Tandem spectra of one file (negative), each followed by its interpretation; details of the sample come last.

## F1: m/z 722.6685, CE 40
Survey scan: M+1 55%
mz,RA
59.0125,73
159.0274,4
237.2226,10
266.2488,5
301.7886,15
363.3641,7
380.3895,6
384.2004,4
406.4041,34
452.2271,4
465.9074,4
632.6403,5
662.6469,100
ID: The ion is C45H88NO5-. Class: Sphingolipids. Estimated probability 1.00. Retention time: 9.0 min.
Peak assignments: 662.6469 C43H84NO3- (C2H4O2 lost) | 406.4041 C27H52NO- | 380.3895 C25H50NO- | 266.2488 C17H32NO- | 237.2226 C16H29O-

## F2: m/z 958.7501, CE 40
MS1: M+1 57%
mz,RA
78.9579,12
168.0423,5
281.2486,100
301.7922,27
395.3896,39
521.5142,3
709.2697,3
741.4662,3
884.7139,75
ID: Lipid: PC 18:1_26:0 (C52H102NO8P, [M+CH3COO]-). Retention time: 9.0 min.
Peak assignments: 395.3896 C26H51O2- | 281.2486 C18H33O2- | 168.0423 C4H11NO4P-

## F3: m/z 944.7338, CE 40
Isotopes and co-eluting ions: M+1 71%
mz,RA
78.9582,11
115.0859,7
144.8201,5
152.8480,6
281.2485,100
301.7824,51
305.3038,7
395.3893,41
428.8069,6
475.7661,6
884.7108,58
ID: Lipid: PC 18:1_26:0 (C52H102NO8P, [M+HCOO]-). Retention time: 9.1 min.
Peak assignments: 884.7108 C51H99NO8P- (C2H4O2 lost) | 395.3893 C26H51O2- | 281.2485 C18H33O2- | 78.9582 O3P-

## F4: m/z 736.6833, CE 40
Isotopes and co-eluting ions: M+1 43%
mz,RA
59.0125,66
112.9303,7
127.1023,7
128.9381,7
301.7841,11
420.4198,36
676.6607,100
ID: Unknown. Retention time: 9.2 min.

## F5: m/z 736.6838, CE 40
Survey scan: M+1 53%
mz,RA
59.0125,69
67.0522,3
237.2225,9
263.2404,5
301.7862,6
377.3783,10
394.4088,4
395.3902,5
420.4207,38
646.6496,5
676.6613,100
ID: The ion is C46H90NO5-. Class: Sphingolipids. Estimated probability 1.00. Retention time: 9.3 min.
Peak assignments: 676.6613 C44H86NO3- (C2H4O2 lost) | 646.6496 C43H84NO2- (C3H6O3 lost) | 420.4207 C28H54NO- | 395.3902 C26H51O2- | 377.3783 C26H49O- | 237.2225 C16H29O-

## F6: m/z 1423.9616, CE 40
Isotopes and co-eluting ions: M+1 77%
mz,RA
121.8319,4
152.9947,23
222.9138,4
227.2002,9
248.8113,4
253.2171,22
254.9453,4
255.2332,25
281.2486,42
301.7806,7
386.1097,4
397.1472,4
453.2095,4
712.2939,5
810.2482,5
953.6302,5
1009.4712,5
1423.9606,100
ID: Not annotated. Retention time: 9.5 min.

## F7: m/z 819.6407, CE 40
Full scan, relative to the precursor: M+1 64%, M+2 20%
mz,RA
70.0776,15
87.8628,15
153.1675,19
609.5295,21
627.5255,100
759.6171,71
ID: Unassigned. Retention time: 9.7 min.

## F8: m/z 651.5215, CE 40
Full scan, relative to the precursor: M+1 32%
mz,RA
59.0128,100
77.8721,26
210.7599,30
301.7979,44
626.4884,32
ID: Unknown. Retention time: 9.8 min.

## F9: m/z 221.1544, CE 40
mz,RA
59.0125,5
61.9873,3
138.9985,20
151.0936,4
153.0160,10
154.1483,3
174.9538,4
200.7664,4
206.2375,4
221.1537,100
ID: Unassigned. Retention time: 10.3 min.

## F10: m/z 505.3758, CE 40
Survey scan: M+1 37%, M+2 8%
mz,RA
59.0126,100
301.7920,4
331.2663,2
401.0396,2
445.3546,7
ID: Not annotated. Retention time: 10.6 min.

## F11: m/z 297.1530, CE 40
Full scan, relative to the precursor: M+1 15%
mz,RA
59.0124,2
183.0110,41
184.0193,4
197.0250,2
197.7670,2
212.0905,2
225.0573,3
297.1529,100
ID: Ion C16H25O3S-, likely [M-H]- of C16H26O3S; structure open. Estimated probability 0.98. Retention time: 10.7 min.
Peak assignments: 297.1529 C16H25O3S- precursor | 184.0193 C8H8O3S-• | 183.0110 C8H7O3S-
Chance of each structure for C16H26O3S [M-H]-: 4-decan-3-ylbenzenesulfonic acid, CCCCCCCC(CC)c1ccc(S(=O)(=O)O)cc1: 19% | 4-decan-2-ylbenzenesulfonic acid, CCCCCCCCC(C)c1ccc(S(=O)(=O)O)cc1: 7% | 4-decylbenzenesulfonic acid, CCCCCCCCCCc1ccc(S(=O)(=O)O)cc1: 5% | 4-decan-5-ylbenzenesulfonic acid, CCCCCC(CCCC)c1ccc(S(=O)(=O)O)cc1: 4% | C10-LAS, CCCCCCC(CCC)c1ccc(S(=O)(=O)O)cc1: 4% | other: 61%

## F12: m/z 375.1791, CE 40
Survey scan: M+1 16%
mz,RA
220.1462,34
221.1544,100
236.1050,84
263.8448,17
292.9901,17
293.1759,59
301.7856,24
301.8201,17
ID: No confident match or formula. Retention time: 10.7 min.

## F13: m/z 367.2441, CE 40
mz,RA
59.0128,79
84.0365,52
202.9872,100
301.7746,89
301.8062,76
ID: Unknown. Retention time: 11.0 min.

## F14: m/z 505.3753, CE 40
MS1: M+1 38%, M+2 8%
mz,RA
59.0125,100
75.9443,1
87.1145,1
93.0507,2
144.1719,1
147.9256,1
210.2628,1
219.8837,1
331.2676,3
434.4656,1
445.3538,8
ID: Unassigned. Retention time: 11.1 min.

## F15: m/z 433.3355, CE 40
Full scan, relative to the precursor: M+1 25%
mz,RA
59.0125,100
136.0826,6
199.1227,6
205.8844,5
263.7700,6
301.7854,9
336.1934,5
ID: Unassigned. Retention time: 11.2 min.

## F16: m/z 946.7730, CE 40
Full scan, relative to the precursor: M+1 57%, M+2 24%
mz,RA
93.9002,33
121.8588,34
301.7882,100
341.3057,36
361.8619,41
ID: Unassigned. Retention time: 11.2 min.

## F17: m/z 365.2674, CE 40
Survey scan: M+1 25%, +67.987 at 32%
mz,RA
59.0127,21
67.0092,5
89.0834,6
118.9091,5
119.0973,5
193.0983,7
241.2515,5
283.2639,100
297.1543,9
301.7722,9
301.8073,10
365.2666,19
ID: Unknown. Retention time: 11.4 min.

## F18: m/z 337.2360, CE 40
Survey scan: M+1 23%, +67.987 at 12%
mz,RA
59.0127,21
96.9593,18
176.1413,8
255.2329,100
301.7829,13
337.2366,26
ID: No annotation. Retention time: 11.5 min.

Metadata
Organism: Homo sapiens; Rickettsia parkeri
Mass spectrometer: Thermo Q Exactive HF hybrid Orbitrap
Treatment: Rickettsia parkeri infection
Strain: A549
Material: A549 cells
Time: 4 days
Title: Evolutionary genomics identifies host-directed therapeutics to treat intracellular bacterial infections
